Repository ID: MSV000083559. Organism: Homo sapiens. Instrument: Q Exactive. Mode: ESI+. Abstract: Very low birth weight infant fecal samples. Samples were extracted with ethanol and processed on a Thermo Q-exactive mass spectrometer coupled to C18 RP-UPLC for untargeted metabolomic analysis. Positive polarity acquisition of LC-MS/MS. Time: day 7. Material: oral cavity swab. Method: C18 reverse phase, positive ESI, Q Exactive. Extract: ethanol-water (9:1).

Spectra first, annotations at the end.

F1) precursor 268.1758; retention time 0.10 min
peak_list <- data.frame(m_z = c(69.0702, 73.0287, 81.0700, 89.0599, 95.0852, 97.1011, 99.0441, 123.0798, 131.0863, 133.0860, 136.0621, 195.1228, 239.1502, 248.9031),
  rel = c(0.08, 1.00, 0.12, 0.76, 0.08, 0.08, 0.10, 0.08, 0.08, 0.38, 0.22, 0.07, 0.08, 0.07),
  assignment = c("C5H9+ (loss of C6H17NO6)", "C3H5O2+ (loss of C8H21NO4)", "C6H9+ (loss of C5H17NO6)", "C4H9O2+ (loss of C7H17NO4)", "C7H11+ (loss of C4H15NO6)", "C7H13+ (loss of C4H13NO6)", "C5H7O2+ (loss of C6H19NO4)", "C8H11O+ (loss of C3H15NO5)", "C10H11+ (loss of CH15NO6)", "C6H13O3+ (loss of C5H13NO3)", NA, "C8H19O5+ (loss of C3H7NO)", "C10H23O6+ (loss of CH3N)", NA))
F2) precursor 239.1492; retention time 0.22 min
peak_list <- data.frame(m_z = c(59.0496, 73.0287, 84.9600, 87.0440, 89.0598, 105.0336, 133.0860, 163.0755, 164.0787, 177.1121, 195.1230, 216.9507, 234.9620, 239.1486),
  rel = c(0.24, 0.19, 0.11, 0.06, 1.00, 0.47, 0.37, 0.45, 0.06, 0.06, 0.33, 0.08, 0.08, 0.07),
  assignment = c("C3H7O+ (loss of C7H16O5)", "C3H5O2+ (loss of C7H18O4)", NA, "C4H7O2+ (loss of C6H16O4)", "C4H9O2+ (loss of C6H14O4)", "C7H5O+ (loss of C3H18O5)", "C6H13O3+ (loss of C4H10O3)", NA, NA, "C8H17O4+ (loss of C2H6O2)", "C8H19O5+ (loss of C2H4O)", NA, NA, "precursor"))
F3) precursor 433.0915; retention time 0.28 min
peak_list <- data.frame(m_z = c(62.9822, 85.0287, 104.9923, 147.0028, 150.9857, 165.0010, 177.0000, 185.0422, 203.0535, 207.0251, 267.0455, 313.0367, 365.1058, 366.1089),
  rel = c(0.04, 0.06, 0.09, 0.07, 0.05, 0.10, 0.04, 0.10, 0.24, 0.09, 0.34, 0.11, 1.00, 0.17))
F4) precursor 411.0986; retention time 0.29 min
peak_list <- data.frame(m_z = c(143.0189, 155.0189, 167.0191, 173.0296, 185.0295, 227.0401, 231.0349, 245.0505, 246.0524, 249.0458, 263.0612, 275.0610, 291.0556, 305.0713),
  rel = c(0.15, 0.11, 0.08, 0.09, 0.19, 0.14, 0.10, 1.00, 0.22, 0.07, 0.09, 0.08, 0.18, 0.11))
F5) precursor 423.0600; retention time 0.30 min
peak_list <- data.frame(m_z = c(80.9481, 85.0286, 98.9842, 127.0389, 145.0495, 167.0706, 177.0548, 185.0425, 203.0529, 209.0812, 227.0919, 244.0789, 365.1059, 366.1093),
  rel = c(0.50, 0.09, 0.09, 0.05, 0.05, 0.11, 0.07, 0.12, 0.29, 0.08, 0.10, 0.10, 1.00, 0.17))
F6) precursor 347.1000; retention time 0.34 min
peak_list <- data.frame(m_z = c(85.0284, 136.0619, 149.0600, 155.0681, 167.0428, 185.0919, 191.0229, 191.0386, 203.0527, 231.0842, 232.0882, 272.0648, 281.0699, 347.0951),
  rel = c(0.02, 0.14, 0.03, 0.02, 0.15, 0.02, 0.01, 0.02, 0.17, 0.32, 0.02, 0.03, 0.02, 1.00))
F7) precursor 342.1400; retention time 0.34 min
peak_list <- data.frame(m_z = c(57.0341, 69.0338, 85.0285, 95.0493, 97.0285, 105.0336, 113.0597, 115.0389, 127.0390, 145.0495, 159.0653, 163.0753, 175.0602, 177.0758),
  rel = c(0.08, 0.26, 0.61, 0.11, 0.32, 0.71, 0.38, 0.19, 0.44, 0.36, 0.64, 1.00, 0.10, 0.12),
  assignment = c("C3H5O+", "C4H5O+", "C4H5O2+", "C6H7O+", "C5H5O2+", "C7H5O+", "C6H9O2+", "C5H7O3+", "C6H7O3+", "C6H9O4+ (loss of C6H15NO6)", "C7H11O4+ (loss of C5H13NO6)", "C10H11O2+ (loss of C2H13NO8)", "C7H11O5+ (loss of C5H13NO5)", "C7H13O5+ (loss of C5H11NO5)"))
F8) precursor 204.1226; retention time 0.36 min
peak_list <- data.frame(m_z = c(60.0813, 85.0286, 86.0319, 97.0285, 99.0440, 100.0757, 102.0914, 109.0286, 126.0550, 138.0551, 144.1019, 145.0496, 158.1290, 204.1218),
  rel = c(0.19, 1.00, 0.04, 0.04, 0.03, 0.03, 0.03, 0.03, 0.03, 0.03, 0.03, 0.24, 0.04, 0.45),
  assignment = c("C3H10N+ protonated trimethylamine", "C4H5O2+ acylcarnitine marker", NA, NA, NA, NA, NA, NA, NA, NA, "C7H14NO2+ (loss of C2H4O2)", "C6H9O4+ (loss of C3H9N)", NA, "precursor"))
F9) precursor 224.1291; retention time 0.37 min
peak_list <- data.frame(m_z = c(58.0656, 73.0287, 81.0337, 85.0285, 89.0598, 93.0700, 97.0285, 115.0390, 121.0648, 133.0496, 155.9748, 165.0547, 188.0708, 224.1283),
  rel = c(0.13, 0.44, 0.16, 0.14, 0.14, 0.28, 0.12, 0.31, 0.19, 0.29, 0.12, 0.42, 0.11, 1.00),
  assignment = c("C3H8N+ (loss of C9H10O3)", "C3H5O2+ (loss of C9H13NO)", "C5H5O+ (loss of C7H13NO2)", "C4H5O2+ (loss of C8H13NO)", NA, "C7H9+ (loss of C5H9NO3)", "C5H5O2+ (loss of C7H13NO)", "C5H7O3+ (loss of C7H11N)", "C8H9O+ (loss of C4H9NO2)", NA, NA, "C9H9O3+ (loss of C3H9N)", NA, "precursor"))
F10) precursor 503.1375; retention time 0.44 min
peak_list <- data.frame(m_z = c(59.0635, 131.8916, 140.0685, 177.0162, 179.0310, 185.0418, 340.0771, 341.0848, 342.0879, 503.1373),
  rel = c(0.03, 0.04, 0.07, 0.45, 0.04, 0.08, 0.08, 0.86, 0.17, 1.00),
  assignment = c(NA, NA, NA, "C7H6NaO4+", "C7H8NaO4+", "C6H10NaO5+", NA, "C13H18NaO9+ (loss of C6H10O5)", NA, "precursor"))
F11) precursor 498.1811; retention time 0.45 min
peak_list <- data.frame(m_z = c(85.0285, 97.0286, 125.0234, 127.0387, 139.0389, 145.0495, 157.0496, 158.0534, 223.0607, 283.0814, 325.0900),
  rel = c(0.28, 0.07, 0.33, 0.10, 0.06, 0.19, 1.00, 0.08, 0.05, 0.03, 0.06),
  assignment = c("C4H5O2+", "C5H5O2+", "C6H5O3+", "C6H7O3+", "C7H7O3+", "C6H9O4+", "C7H9O4+", NA, "C11H11O5+", NA, NA))
F12) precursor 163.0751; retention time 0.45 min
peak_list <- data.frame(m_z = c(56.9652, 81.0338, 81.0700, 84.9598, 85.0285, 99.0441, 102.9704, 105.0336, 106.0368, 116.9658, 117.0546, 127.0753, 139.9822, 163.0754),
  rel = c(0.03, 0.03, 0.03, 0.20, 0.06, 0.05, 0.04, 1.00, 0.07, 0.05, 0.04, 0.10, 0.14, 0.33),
  assignment = c(NA, NA, NA, NA, "C4H5O2+ (loss of C6H6)", "C5H7O2+ (loss of C5H4)", NA, "C7H5O+ (loss of C3H6O)", NA, NA, NA, NA, NA, "precursor"))

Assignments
F1 (268.1758): C11H26NO6+; most likely C11H22O6 as [M+NH4]+. No structure assigned.
Chance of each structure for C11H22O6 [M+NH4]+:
CCOCCOCCOCCOCCOC=O (in silico) (0.10)
3-[2-[2-[2-(2-hydroxyethoxy)ethoxy]ethoxy]ethoxy]propanal, O=CCCOCCOCCOCCOCCO (0.09)
2-[2-[2-[2-(oxiran-2-ylmethoxy)ethoxy]ethoxy]ethoxy]ethanol, OCCOCCOCCOCCOCC1CO1 (0.04)
something else (0.77)
F2 (239.1492): Ion formula C10H23O6+; adduct and structure open. Class: Organooxygen compounds. Possibly formed in the source.
F3 (433.0915): Not annotated.
F4 (411.0986): No annotation.
F5 (423.0600): Unknown.
F6 (347.1000): Not annotated.
F7 (342.1400): C12H24NO10+; most likely C12H20O10 as [M+NH4]+. No structure assigned.
F8 (204.1226): Putatively Acetylcarnitine (C9H18NO4, [M]+): CC(=O)OC(CC(=O)O)C[N+](C)(C)C. Belongs to Lipids and lipid-like molecules / Fatty Acyls.
F9 (224.1291): Ion formula C12H18NO3+; adduct and structure open.
F10 (503.1375): C19H28NaO14+; most likely C19H28O14 as [M+Na]+. No structure assigned. Class: Organooxygen compounds.
Chance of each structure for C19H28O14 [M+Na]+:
COc1cc(O)cc(OC2OC(CO)C(O)C(O)C2O)c1OC1OC(CO)C(O)C(O)C1O (in silico) (0.11)
COc1c(OC2OC(CO)C(O)C(O)C2O)ccc(OC2OC(CO)C(O)C(O)C2O)c1O (in silico) (0.04)
COc1cc(OC2OC(CO)C(O)C(O)C2O)cc(O)c1OC1OC(CO)C(O)C(O)C1O (in silico) (0.04)
something else (0.81)
F11 (498.1811): C19H32NO14+; most likely C19H28O14 as [M+NH4]+. No structure assigned.
Chance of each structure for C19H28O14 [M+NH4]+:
COc1cc(OC2OC(COC3OC(CO)C(O)C(O)C3O)C(O)C(O)C2O)cc(O)c1O (in silico) (0.09)
COc1c(O)cc(OC2OC(COC3OC(CO)C(O)C(O)C3O)C(O)C(O)C2O)cc1O (in silico) (0.04)
something else (0.87)
F12 (163.0751): Ion formula C10H11O2+; adduct and structure open.
Chance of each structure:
Benzoylacetone, CC(=O)CC(=O)c1ccccc1 as [M+H]+ (0.26)
3-hydroxypropyl benzoate, O=C(OCCCO)c1ccccc1 as [M+H-H2O]+ (0.06)
Allyl benzoate, C=CCOC(=O)c1ccccc1 as [M+H]+ (0.06)
CC(C)C(=O)c1ccc(O)c(O)c1 as [M+H-H2O]+ (0.04)
something else (0.58)
